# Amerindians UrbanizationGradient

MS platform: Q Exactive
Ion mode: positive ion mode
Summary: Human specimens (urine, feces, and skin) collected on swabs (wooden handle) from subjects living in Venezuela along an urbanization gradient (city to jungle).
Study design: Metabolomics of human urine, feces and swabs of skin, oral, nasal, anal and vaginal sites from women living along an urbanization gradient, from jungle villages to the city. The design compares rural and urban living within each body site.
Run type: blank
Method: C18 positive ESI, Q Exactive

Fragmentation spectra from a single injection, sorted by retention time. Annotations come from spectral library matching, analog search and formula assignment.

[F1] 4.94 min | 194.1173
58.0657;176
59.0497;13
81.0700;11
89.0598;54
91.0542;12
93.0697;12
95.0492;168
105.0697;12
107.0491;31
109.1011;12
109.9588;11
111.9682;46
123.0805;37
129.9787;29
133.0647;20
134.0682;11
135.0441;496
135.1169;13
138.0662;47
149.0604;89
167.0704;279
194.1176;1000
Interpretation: Composition C11H16NO2+; not identified further.
Assigned peaks: 58.0657 = C3H8N+; 95.0492 = C6H7O+; 107.0491 = C7H7O+; 123.0805 = C8H11O+; 133.0647 = C9H9O+; 135.0441 = C8H7O2+; 149.0604 = C9H9O2+; 194.1176 = C11H16NO2+ precursor

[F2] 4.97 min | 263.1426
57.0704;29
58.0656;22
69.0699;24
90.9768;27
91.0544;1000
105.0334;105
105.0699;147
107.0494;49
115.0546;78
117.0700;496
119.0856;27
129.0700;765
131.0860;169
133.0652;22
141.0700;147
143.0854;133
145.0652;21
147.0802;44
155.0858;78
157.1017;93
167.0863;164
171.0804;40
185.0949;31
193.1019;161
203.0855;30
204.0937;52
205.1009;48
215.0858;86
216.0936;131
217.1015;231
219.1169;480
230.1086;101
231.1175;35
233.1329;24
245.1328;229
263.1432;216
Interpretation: Composition C19H19O+; not identified further.
Assigned peaks: 91.0544 = C7H7+; 105.0334 = C7H5O+; 105.0699 = C8H9+; 107.0494 = C7H7O+; 115.0546 = C9H7+; 117.0700 = C9H9+; 129.0700 = C10H9+; 131.0860 = C10H11+; 141.0700 = C11H9+; 143.0854 = C11H11+; 147.0802 = C10H11O+; 155.0858 = C12H11+; 157.1017 = C12H13+; 167.0863 = C13H11+; 171.0804 = C12H11O+; 193.1019 = C15H13+; 205.1009 = C16H13+; 215.0858 = C17H11+; 216.0936 = C17H12+•; 217.1015 = C17H13+; 219.1169 = C17H15+; 230.1086 = C18H14+•; 245.1328 = C19H17+; 263.1432 = C19H19O+ precursor

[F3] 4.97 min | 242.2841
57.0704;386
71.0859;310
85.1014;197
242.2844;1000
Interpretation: Composition C16H36N+; not identified further.
Assigned peaks: 57.0704 = C4H9+; 71.0859 = C5H11+; 85.1014 = C6H13+; 242.2844 = C16H36N+ precursor

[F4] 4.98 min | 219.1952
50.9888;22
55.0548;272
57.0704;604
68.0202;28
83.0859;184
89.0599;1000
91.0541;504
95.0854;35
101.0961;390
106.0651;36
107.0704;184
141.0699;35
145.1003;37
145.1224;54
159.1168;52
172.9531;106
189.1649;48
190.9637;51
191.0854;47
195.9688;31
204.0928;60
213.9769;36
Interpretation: Likely formula C12H26O3 ([M+H]+, ion C12H27O3+).
Assigned peaks: 55.0548 = C4H7+; 57.0704 = C4H9+; 83.0859 = C6H11+; 101.0961 = C6H13O+; 107.0704 = C4H11O3+; 145.1224 = C8H17O2+
Structure candidates for C12H26O3 [M+H]+, most likely first: 1-[2-(2-butoxyethoxy)ethoxy]butane, CCCCOCCOCCOCCCC (38%); not listed (62%)

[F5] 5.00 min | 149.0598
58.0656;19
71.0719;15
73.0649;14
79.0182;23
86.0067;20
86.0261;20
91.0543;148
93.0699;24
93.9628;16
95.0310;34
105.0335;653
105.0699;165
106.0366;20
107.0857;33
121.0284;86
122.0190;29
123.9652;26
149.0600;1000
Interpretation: Likely formula C9H8O2 ([M+H]+, ion C9H9O2+).
Assigned peaks: 91.0543 = C7H7+; 105.0335 = C7H5O+; 105.0699 = C8H9+; 121.0284 = C7H5O2+; 149.0600 = C9H9O2+ precursor
Structure candidates for C9H8O2 [M+H]+, most likely first: Vinyl benzoate, C=COC(=O)c1ccccc1 (36%); 3-cyclohexa-2,4-dien-1-ylidene-2-oxopropanal, O=CC(=O)C=C1C=CC=CC1 (7%); not listed (57%)

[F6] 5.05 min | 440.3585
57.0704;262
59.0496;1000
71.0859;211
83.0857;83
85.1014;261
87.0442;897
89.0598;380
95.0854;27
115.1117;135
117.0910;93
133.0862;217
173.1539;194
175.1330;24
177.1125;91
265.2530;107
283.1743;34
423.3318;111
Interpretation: Likely formula C22H46O7 ([M+NH4]+, ion C22H50NO7+).
Assigned peaks: 57.0704 = C4H9+; 59.0496 = C3H7O+; 71.0859 = C5H11+; 83.0857 = C6H11+; 85.1014 = C6H13+; 87.0442 = C4H7O2+; 89.0598 = C4H9O2+; 115.1117 = C7H15O+; 117.0910 = C6H13O2+; 133.0862 = C6H13O3+; 173.1539 = C10H21O2+; 177.1125 = C8H17O4+; 423.3318 = C22H47O7+
Structure candidates for C22H46O7 [M+NH4]+, most likely first: CCCCCCCCCCOCCOCCOCCOCCOCCOCCO (44%); CC(C)CCCCCCCOCCOCCOCCOCCOCCOCCO (7%); not listed (49%)

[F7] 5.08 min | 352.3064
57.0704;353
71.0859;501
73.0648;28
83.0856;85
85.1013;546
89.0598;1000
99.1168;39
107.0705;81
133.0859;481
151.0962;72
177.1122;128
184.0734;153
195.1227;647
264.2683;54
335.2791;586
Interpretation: Likely formula C18H38O5 ([M+NH4]+, ion C18H42NO5+).
Assigned peaks: 57.0704 = C4H9+; 71.0859 = C5H11+; 83.0856 = C6H11+; 85.1013 = C6H13+; 107.0705 = C4H11O3+; 151.0962 = C6H15O4+; 195.1227 = C8H19O5+; 335.2791 = C18H39O5+
Structure candidates for C18H38O5 [M+NH4]+, most likely first: 2-[2-[2-(2-decoxyethoxy)ethoxy]ethoxy]ethanol, CCCCCCCCCCOCCOCCOCCOCCO (37%); 2-[2-[2-[2-(8-methylnonoxy)ethoxy]ethoxy]ethoxy]ethanol, CC(C)CCCCCCCOCCOCCOCCOCCO (5%); not listed (58%)

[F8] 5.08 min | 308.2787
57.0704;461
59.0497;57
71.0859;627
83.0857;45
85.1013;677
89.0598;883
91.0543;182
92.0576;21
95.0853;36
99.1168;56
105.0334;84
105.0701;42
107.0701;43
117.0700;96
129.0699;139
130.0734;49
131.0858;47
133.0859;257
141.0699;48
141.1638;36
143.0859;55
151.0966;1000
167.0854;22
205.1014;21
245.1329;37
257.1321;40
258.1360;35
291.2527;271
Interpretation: Likely formula C16H34O4 ([M+NH4]+, ion C16H38NO4+). Likely class: Organooxygen compounds.
Assigned peaks: 57.0704 = C4H9+; 59.0497 = C3H7O+; 71.0859 = C5H11+; 83.0857 = C6H11+; 85.1013 = C6H13+; 91.0543 = C7H7+; 99.1168 = C7H15+; 105.0701 = C8H9+; 107.0701 = C4H11O3+; 151.0966 = C6H15O4+; 291.2527 = C16H35O4+
Structure candidates for C16H34O4 [M+NH4]+, most likely first: 2-[2-(2-decoxyethoxy)ethoxy]ethanol, CCCCCCCCCCOCCOCCOCCO (49%); 2-[2-[2-(8-methylnonoxy)ethoxy]ethoxy]ethanol, CC(C)CCCCCCCOCCOCCOCCO (14%); 2-[2-[2-(3-methylnonoxy)ethoxy]ethoxy]ethanol, CCCCCCC(C)CCOCCOCCOCCO (6%); 2-[2-[2-(7-methylnonoxy)ethoxy]ethoxy]ethanol, CCC(C)CCCCCCOCCOCCOCCO (4%); not listed (27%)

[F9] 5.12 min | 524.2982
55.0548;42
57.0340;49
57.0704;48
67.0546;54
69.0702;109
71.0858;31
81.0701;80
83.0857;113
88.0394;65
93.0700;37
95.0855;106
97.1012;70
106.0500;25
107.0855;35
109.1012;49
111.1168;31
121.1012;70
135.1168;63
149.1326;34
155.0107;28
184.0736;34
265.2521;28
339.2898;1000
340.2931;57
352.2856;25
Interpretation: Composition C24H47NO9P+; not identified further. Likely class: Glycerophospholipids.
Assigned peaks: 55.0548 = C4H7+; 57.0340 = C3H5O+; 57.0704 = C4H9+; 67.0546 = C5H7+; 69.0702 = C5H9+; 81.0701 = C6H9+; 83.0857 = C6H11+; 88.0394 = C3H6NO2+; 95.0855 = C7H11+; 97.1012 = C7H13+; 109.1012 = C8H13+; 121.1012 = C9H13+; 135.1168 = C10H15+; 339.2898 = C21H39O3+

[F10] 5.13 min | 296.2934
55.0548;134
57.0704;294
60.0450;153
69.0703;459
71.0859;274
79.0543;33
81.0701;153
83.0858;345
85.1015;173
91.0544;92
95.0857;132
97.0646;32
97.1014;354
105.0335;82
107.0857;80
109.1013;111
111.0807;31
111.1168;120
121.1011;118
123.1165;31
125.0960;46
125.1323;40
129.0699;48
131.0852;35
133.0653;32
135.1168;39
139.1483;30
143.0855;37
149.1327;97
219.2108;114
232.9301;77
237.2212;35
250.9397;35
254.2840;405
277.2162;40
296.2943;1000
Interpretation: Composition C19H38NO+; not identified further.
Assigned peaks: 55.0548 = C4H7+; 57.0704 = C4H9+; 60.0450 = C2H6NO+; 69.0703 = C5H9+; 71.0859 = C5H11+; 79.0543 = C6H7+; 81.0701 = C6H9+; 83.0858 = C6H11+; 85.1015 = C6H13+; 91.0544 = C7H7+; 95.0857 = C7H11+; 97.0646 = C6H9O+; 97.1014 = C7H13+; 107.0857 = C8H11+; 109.1013 = C8H13+; 111.0807 = C7H11O+; 111.1168 = C8H15+; 121.1011 = C9H13+; 123.1165 = C9H15+; 125.0960 = C8H13O+; 125.1323 = C9H17+; 135.1168 = C10H15+; 139.1483 = C10H19+; 149.1327 = C11H17+; 219.2108 = C16H27+; 237.2212 = C16H29O+; 254.2840 = C17H36N+; 296.2943 = C19H38NO+ precursor

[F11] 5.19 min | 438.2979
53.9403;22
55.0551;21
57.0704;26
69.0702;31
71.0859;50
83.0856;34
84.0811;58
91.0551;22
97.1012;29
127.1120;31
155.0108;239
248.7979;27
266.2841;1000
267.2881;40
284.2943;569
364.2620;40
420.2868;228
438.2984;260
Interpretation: Lipid LPE O-16:1 (C21H44NO6P, [M+H]+), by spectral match.
Assigned peaks: 83.0856 = C6H11+; 84.0811 = C5H10N+; 97.1012 = C7H13+; 155.0108 = C3H8O5P+; 266.2841 = C18H36N+; 284.2943 = C18H38NO+; 364.2620 = C18H39NO4P+; 420.2868 = C21H43NO5P+; 438.2984 = C21H45NO6P+ precursor

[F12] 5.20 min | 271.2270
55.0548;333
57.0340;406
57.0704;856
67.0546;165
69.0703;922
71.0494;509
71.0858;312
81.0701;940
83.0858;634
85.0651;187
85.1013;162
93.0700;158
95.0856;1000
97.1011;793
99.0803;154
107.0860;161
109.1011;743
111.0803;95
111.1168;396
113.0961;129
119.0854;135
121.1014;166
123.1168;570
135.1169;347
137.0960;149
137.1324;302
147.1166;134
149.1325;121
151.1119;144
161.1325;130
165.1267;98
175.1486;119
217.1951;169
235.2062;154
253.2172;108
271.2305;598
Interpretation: Composition C16H31O3+; not identified further.
Assigned peaks: 55.0548 = C4H7+; 57.0340 = C3H5O+; 57.0704 = C4H9+; 67.0546 = C5H7+; 69.0703 = C5H9+; 71.0494 = C4H7O+; 71.0858 = C5H11+; 81.0701 = C6H9+; 83.0858 = C6H11+; 85.0651 = C5H9O+; 85.1013 = C6H13+; 93.0700 = C7H9+; 95.0856 = C7H11+; 97.1011 = C7H13+; 99.0803 = C6H11O+; 107.0860 = C8H11+; 109.1011 = C8H13+; 111.0803 = C7H11O+; 111.1168 = C8H15+; 113.0961 = C7H13O+; 119.0854 = C9H11+; 121.1014 = C9H13+; 123.1168 = C9H15+; 135.1169 = C10H15+; 137.0960 = C9H13O+; 137.1324 = C10H17+; 147.1166 = C11H15+; 149.1325 = C11H17+; 175.1486 = C13H19+; 217.1951 = C16H25+; 235.2062 = C16H27O+; 253.2172 = C16H29O2+

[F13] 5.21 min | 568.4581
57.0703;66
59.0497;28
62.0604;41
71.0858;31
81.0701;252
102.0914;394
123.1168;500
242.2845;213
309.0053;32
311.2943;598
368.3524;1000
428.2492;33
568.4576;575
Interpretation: Likely formula C33H61NO6 ([M+H]+, ion C33H62NO6+).
Assigned peaks: 57.0703 = C4H9+; 62.0604 = C2H8NO+; 81.0701 = C6H9+; 102.0914 = C5H12NO+; 123.1168 = C9H15+; 242.2845 = C16H36N+; 311.2943 = C20H39O2+; 368.3524 = C23H46NO2+; 568.4576 = C33H62NO6+ precursor
Structure candidates for C33H61NO6 [M+H]+, most likely first: CCCCCCCCCCCCCCCCCC(=O)OCCN1C(C)(C)CC(OC(=O)CCC(=O)O)CC1(C)C (in silico) (22%); not listed (78%)

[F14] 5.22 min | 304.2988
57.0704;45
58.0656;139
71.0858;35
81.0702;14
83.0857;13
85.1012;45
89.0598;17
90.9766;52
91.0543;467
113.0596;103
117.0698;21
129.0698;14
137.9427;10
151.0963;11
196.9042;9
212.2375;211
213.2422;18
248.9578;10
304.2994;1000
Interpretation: [M]+ of C21H38N: Benzododecinium, CCCCCCCCCCCC[N+](C)(C)Cc1ccccc1, or an isomer much like it. Likely class: Benzene and substituted derivatives.
Assigned peaks: 57.0704 = C4H9+; 58.0656 = C3H8N+; 71.0858 = C5H11+; 85.1012 = C6H13+; 91.0543 = C7H7+; 117.0698 = C9H9+; 212.2375 = C14H30N+; 304.2994 = C21H38N+ precursor
Structure candidates for C21H38N [M]+, most likely first: Benzododecinium, CCCCCCCCCCCC[N+](C)(C)Cc1ccccc1 (93%); not listed (7%)

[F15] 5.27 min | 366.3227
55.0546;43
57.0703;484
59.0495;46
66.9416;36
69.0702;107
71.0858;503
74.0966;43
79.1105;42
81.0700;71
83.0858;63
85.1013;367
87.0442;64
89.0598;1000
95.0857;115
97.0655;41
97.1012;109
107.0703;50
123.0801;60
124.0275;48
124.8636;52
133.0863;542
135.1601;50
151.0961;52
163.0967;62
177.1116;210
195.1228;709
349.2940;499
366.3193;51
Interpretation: Likely formula C19H40O5 ([M+NH4]+, ion C19H44NO5+).
Assigned peaks: 55.0546 = C4H7+; 57.0703 = C4H9+; 59.0495 = C3H7O+; 69.0702 = C5H9+; 71.0858 = C5H11+; 81.0700 = C6H9+; 83.0858 = C6H11+; 85.1013 = C6H13+; 87.0442 = C4H7O2+; 95.0857 = C7H11+; 97.0655 = C6H9O+; 97.1012 = C7H13+; 107.0703 = C4H11O3+; 123.0801 = C8H11O+; 151.0961 = C6H15O4+; 163.0967 = C7H15O4+; 195.1228 = C8H19O5+; 349.2940 = C19H41O5+; 366.3193 = C19H44NO5+ precursor
Structure candidates for C19H40O5 [M+NH4]+, most likely first: 2-[2-[2-(2-undecoxyethoxy)ethoxy]ethoxy]ethanol, CCCCCCCCCCCOCCOCCOCCOCCO (50%); 2-[2-[2-[2-(9-methyldecoxy)ethoxy]ethoxy]ethoxy]ethanol, CC(C)CCCCCCCCOCCOCCOCCOCCO (4%); not listed (46%)

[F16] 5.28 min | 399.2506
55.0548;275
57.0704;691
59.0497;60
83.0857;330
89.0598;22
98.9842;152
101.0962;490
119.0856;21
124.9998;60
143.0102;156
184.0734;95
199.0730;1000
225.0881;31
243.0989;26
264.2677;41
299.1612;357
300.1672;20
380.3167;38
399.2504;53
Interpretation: Tri(butoxyethyl)phosphate, CCCCOCCOP(=O)(OCCOCCCC)OCCOCCCC; C18H39O7P, [M+H]+. No standard was run. Likely class: Organic phosphoric acids and derivatives.
Assigned peaks: 55.0548 = C4H7+; 57.0704 = C4H9+ (*CCCC); 59.0497 = C3H7O+; 83.0857 = C6H11+; 98.9842 = H4O4P+; 101.0962 = C6H13O+ (*CCOCCCC); 124.9998 = C2H6O4P+; 143.0102 = C2H8O5P+; 199.0730 = C6H16O5P+; 299.1612 = C12H28O6P+ (*OP(=O)(OCCOCCCC)OCCOCCCC); 399.2504 = C18H40O7P+ precursor
Structure candidates for C18H39O7P [M+H]+, most likely first: Tri(butoxyethyl)phosphate, CCCCOCCOP(=O)(OCCOCCCC)OCCOCCCC (97%); not listed (3%)

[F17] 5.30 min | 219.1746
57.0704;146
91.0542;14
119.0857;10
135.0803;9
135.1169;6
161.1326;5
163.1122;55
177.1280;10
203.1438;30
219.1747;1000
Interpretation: Composition C15H23O+; not identified further.
Assigned peaks: 57.0704 = C4H9+; 91.0542 = C7H7+; 119.0857 = C9H11+; 135.0803 = C9H11O+; 163.1122 = C11H15O+; 177.1280 = C12H17O+; 203.1438 = C14H19O+; 219.1747 = C15H23O+ precursor

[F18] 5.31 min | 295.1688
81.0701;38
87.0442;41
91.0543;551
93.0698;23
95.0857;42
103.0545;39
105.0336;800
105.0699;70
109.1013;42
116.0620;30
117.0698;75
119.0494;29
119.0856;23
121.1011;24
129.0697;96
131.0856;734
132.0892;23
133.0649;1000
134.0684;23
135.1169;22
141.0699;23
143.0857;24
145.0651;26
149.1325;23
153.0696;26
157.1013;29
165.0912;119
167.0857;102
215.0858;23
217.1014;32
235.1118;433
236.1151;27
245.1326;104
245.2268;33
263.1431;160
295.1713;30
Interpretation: Likely formula C20H22O2 ([M+H]+, ion C20H23O2+).
Assigned peaks: 87.0442 = C4H7O2+; 91.0543 = C7H7+; 95.0857 = C7H11+; 105.0336 = C7H5O+; 105.0699 = C8H9+; 109.1013 = C8H13+; 117.0698 = C9H9+; 129.0697 = C10H9+; 131.0856 = C10H11+; 133.0649 = C9H9O+; 165.0912 = C10H13O2+; 167.0857 = C13H11+; 235.1118 = C17H15O+; 245.1326 = C19H17+; 263.1431 = C19H19O+; 295.1713 = C20H23O2+ precursor
